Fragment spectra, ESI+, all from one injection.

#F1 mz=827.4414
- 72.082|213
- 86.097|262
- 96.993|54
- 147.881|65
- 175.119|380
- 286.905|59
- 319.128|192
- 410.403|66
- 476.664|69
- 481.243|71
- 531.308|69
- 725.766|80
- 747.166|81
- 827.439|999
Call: No confident match or formula. Eluted at 4.1 min.

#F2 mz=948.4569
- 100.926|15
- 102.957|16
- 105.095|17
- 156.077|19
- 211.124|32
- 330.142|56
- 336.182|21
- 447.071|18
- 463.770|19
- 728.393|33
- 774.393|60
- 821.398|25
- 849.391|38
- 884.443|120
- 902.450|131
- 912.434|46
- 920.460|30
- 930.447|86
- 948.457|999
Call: Tentative: Moroidin-QLLVWSSH (C45H61N11O12, [M+H]+), CC(C)CC1NC(=O)C(NC(=O)C2CCC(=O)N2)C(C(C)C)c2ccc3c4c([nH]c3c2)-n2cnc(c2)CC(C(=O)O)NC(=O)C(CO)NC(=O)C(CO)NC(=O)C(C4)NC(=O)C(C(C)C)NC1=O, or a close isomer. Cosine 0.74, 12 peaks. Eluted at 4.3 min.
Annotated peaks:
- 156.077 = C6H10N3O2+
- 211.124 = C14H15N2+
- 330.142 = C13H16N9O2+
- 849.391 = C40H53N10O11+
- 884.443 = C44H58N11O9+
- 902.450 = C44H60N11O10+
- 912.434 = C45H58N11O10+
- 930.447 = C45H60N11O11+
- 948.457 = precursor

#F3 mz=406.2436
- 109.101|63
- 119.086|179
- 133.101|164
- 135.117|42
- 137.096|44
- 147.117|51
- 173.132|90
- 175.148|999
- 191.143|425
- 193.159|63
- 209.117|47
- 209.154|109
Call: C19H36NO8+; most likely C19H32O8 as [M+NH4]+. No structure assigned. Eluted at 3.8 min.
Annotated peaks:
- 109.101 = C8H13+
- 119.086 = C9H11+
- 133.101 = C10H13+
- 135.117 = C10H15+
- 137.096 = C9H13O+
- 147.117 = C11H15+
- 173.132 = C13H17+
- 175.148 = C13H19+
- 191.143 = C13H19O+
- 193.159 = C13H21O+
- 209.117 = C12H17O3+
- 209.154 = C13H21O2+

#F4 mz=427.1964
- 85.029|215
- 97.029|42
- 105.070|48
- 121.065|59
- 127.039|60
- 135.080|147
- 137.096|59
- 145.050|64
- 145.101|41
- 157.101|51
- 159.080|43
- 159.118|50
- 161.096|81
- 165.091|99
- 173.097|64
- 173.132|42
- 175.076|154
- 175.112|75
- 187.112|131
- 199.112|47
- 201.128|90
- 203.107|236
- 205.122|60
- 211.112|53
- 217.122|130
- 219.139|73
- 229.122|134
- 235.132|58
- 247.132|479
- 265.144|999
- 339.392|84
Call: C21H31O9+; most likely C21H30O9 as [M+H]+. No structure assigned. Eluted at 3.3 min.
Annotated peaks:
- 85.029 = C4H5O2+
- 97.029 = C5H5O2+
- 105.070 = C8H9+
- 121.065 = C8H9O+
- 127.039 = C6H7O3+
- 135.080 = C9H11O+
- 137.096 = C9H13O+
- 145.050 = C6H9O4+
- 145.101 = C11H13+
- 157.101 = C12H13+
- 159.080 = C11H11O+
- 161.096 = C11H13O+
- 165.091 = C10H13O2+
- 173.097 = C12H13O+
- 173.132 = C13H17+
- 175.076 = C11H11O2+
- 175.112 = C12H15O+
- 187.112 = C13H15O+
- 199.112 = C14H15O+
- 201.128 = C14H17O+
- 203.107 = C13H15O2+
- 205.122 = C13H17O2+
- 211.112 = C15H15O+
- 217.122 = C14H17O2+
- 219.139 = C14H19O2+
- 229.122 = C15H17O2+
- 247.132 = C15H19O3+
- 265.144 = C15H21O4+

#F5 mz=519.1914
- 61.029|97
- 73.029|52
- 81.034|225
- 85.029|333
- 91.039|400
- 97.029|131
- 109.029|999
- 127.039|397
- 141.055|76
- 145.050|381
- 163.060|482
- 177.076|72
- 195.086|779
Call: Ion formula C19H35O16+; adduct and structure open. Class: Organooxygen compounds. Eluted at 1.8 min.
Annotated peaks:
- 61.029 = C2H5O2+
- 73.029 = C3H5O2+
- 81.034 = C5H5O+
- 85.029 = C4H5O2+
- 91.039 = C3H7O3+
- 97.029 = C5H5O2+
- 109.029 = C6H5O2+
- 127.039 = C6H7O3+
- 141.055 = C7H9O3+
- 145.050 = C6H9O4+
- 163.060 = C6H11O5+
- 177.076 = C7H13O5+
- 195.086 = C7H15O6+

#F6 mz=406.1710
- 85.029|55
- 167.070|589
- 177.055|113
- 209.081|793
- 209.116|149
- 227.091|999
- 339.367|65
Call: C17H28NO10+; most likely C17H24O10 as [M+NH4]+. No structure assigned. Eluted at 3.7 min.
Annotated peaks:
- 85.029 = C4H5O2+
- 167.070 = C9H11O3+
- 177.055 = C10H9O3+
- 209.081 = C11H13O4+
- 209.116 = C12H17O3+
- 227.091 = C11H15O5+
Possible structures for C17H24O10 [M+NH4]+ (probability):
- COc1cc(CCC(=O)O)cc(OC)c1OC1OC(CO)C(O)C(O)C1O (in silico) 0.16
- COc1cc(CCC(=O)OC2OC(CO)C(O)C(O)C2O)cc(OC)c1O (in silico) 0.03
- something else 0.81

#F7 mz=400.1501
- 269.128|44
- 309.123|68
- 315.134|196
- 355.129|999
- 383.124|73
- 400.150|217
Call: C20H22N3O6+; most likely C20H21N3O6 as [M+H]+. No structure assigned. Class: Carboxylic acids and derivatives. Eluted at 3.2 min.
Annotated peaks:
- 269.128 = C16H17N2O2+
- 309.123 = C18H17N2O3+
- 315.134 = C17H19N2O4+
- 355.129 = C19H19N2O5+
- 383.124 = C20H19N2O6+
- 400.150 = precursor
Possible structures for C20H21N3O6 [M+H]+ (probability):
- NC1Cc2ccc(O)c(c2)Oc2ccc(cc2)CC(C(=O)O)NC(=O)CNC1=O (in silico) 0.12
- something else 0.88

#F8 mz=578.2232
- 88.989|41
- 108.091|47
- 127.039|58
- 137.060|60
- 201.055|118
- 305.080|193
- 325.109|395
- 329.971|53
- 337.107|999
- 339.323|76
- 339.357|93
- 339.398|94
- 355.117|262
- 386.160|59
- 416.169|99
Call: Ion formula C28H36NO12+; adduct and structure open. Eluted at 4.1 min.
Annotated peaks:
- 127.039 = C6H7O3+
- 137.060 = C8H9O2+
- 201.055 = C12H9O3+
- 305.080 = C19H13O4+
- 337.107 = C20H17O5+
- 355.117 = C20H19O6+
- 386.160 = C21H24NO6+

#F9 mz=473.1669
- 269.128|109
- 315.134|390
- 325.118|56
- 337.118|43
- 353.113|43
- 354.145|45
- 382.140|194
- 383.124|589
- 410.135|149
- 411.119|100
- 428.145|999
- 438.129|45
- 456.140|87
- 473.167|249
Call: C22H25N4O8+; most likely C22H24N4O8 as [M+H]+. No structure assigned. Eluted at 3.1 min.
Annotated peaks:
- 269.128 = C16H17N2O2+
- 315.134 = C17H19N2O4+
- 325.118 = C18H17N2O4+
- 337.118 = C19H17N2O4+
- 353.113 = C19H17N2O5+
- 354.145 = C19H20N3O4+
- 382.140 = C20H20N3O5+
- 383.124 = C20H19N2O6+
- 410.135 = C21H20N3O6+
- 411.119 = C21H19N2O7+
- 428.145 = C21H22N3O7+
- 438.129 = C22H20N3O7+
- 456.140 = C22H22N3O8+
- 473.167 = precursor
Possible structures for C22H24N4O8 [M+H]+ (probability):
- NC(=O)C(O)C1NC(=O)C(N)Cc2ccc(O)c(c2)Oc2cccc(c2)CC(C(=O)O)NC1=O 0.30
- NC(=O)C(O)C1N=C(O)C(N)Cc2ccc(O)c(c2)Oc2ccc(cc2)CC(C(=O)O)N=C1O 0.12
- something else 0.58

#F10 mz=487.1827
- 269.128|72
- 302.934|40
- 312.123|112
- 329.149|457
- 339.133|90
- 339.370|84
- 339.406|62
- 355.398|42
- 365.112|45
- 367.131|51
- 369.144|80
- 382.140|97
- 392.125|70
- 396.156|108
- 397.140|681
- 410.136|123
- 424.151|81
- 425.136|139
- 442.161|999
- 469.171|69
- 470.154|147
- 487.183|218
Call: C23H27N4O8+; most likely C23H26N4O8 as [M+H]+. No structure assigned. Eluted at 3.7 min.
Annotated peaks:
- 269.128 = C16H17N2O2+
- 312.123 = C18H18NO4+
- 329.149 = C18H21N2O4+
- 369.144 = C20H21N2O5+
- 382.140 = C20H20N3O5+
- 392.125 = C21H18N3O5+
- 396.156 = C21H22N3O5+
- 397.140 = C21H21N2O6+
- 410.136 = C21H20N3O6+
- 424.151 = C22H22N3O6+
- 425.136 = C22H21N2O7+
- 442.161 = C22H24N3O7+
- 469.171 = C23H25N4O7+
- 487.183 = precursor

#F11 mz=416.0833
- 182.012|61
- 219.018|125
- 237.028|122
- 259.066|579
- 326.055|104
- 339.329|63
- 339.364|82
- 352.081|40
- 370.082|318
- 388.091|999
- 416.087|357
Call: No annotation. Eluted at 2.0 min.

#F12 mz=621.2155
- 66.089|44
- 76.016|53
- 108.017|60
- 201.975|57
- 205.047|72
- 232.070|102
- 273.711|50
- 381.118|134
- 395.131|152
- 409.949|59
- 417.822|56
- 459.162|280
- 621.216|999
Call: C28H38NaO14+; most likely C28H38O14 as [M+Na]+. No structure assigned. Eluted at 4.2 min.
Annotated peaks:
- 205.047 = C9H10NaO4+
- 232.070 = C11H13NaO4+•
- 381.118 = C18H21O9+
- 395.131 = C17H24NaO9+
- 459.162 = C22H28NaO9+
- 621.216 = precursor
Possible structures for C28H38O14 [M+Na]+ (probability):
- COc1cc(C=CCO)cc(OC)c1OC(CO)C(O)c1cc(OC)c(OC2OC(CO)C(O)C(O)C2O)c(OC)c1 0.44
- COc1cc(C(O)C(COC2OC(CO)C(O)C(O)C2O)Oc2c(OC)cc(CC=CO)cc2OC)cc(OC)c1O 0.04
- COc1cc(OC(CO)C(O)c2cc(OC)c(OC3OC(CO)C(O)C(O)C3O)c(OC)c2)c(OC)cc1C=CCO 0.04
- something else 0.48

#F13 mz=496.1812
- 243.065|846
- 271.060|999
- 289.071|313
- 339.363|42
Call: C23H30NO11+; most likely C23H26O11 as [M+NH4]+. No structure assigned. Class: Flavonoids. Eluted at 4.1 min.
Annotated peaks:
- 243.065 = C14H11O4+
- 271.060 = C15H11O5+
- 289.071 = C15H13O6+

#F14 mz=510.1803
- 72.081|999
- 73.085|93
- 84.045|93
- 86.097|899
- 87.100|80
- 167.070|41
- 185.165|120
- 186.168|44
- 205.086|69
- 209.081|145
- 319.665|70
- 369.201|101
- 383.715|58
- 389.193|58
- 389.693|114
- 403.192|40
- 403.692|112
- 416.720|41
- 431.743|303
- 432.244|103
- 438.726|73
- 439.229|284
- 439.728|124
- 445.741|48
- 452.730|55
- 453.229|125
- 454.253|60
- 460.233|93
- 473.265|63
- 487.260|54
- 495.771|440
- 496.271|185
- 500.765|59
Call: Unknown. Eluted at 4.0 min.

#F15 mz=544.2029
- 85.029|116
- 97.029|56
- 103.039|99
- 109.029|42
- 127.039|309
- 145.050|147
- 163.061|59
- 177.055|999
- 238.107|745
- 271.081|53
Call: Ion formula C24H34NO13+; adduct and structure open. Eluted at 3.7 min.
Annotated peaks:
- 85.029 = C4H5O2+
- 97.029 = C5H5O2+
- 103.039 = C4H7O3+
- 109.029 = C6H5O2+
- 127.039 = C6H7O3+
- 145.050 = C6H9O4+
- 163.061 = C6H11O5+
- 177.055 = C10H9O3+
- 238.107 = C12H16NO4+
- 271.081 = C12H15O7+

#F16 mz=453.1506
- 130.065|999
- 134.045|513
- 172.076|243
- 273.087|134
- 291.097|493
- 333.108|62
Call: C20H25N2O10+; most likely C20H24N2O10 as [M+H]+. No structure assigned. Eluted at 3.5 min.
Annotated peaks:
- 130.065 = C9H8N+
- 134.045 = C4H8NO4+
- 172.076 = C11H10NO+
- 273.087 = C14H13N2O4+
- 291.097 = C14H15N2O5+
- 333.108 = C16H17N2O6+
Possible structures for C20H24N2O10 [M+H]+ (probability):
- O=C(O)CC(NC(=O)Cc1cn(C2OC(CO)C(O)C(O)C2O)c2ccccc12)C(=O)O (in silico) 0.16
- something else 0.84

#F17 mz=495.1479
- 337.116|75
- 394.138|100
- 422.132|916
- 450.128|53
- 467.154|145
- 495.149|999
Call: C22H24N4NaO8+; most likely C22H24N4O8 as [M+Na]+. No structure assigned. Class: Carboxylic acids and derivatives. Eluted at 3.1 min.
Annotated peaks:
- 337.116 = C17H18N2NaO4+
- 394.138 = C19H21N3NaO5+
- 422.132 = C20H21N3NaO6+
- 450.128 = C21H21N3NaO7+
- 467.154 = C21H24N4NaO7+
- 495.149 = precursor
Possible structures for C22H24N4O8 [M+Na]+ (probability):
- NC(=O)C(O)C1NC(=O)C(N)Cc2ccc(O)c(c2)Oc2cccc(c2)CC(C(=O)O)NC1=O 0.30
- NC(=O)C(O)C1N=C(O)C(N)Cc2ccc(O)c(c2)Oc2ccc(cc2)CC(C(=O)O)N=C1O 0.04
- something else 0.66

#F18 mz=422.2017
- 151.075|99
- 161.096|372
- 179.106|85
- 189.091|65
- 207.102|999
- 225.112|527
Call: C18H32NO10+; most likely C18H28O10 as [M+NH4]+. No structure assigned. Eluted at 4.2 min.
Annotated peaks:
- 151.075 = C9H11O2+
- 161.096 = C11H13O+
- 179.106 = C11H15O2+
- 189.091 = C12H13O2+
- 207.102 = C12H15O3+
- 225.112 = C12H17O4+

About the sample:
Species: Bauhinia tomentosa
Acquired on: Orbitrap Fusion
Preparation in this study: Methanolic extracts of plant tissue analysed on an Orbitrap Fusion mass spectrometer.
Extract: methanol
Method: Orbitrap Fusion
Material: seed
Project: Moroidin producing plant extracts
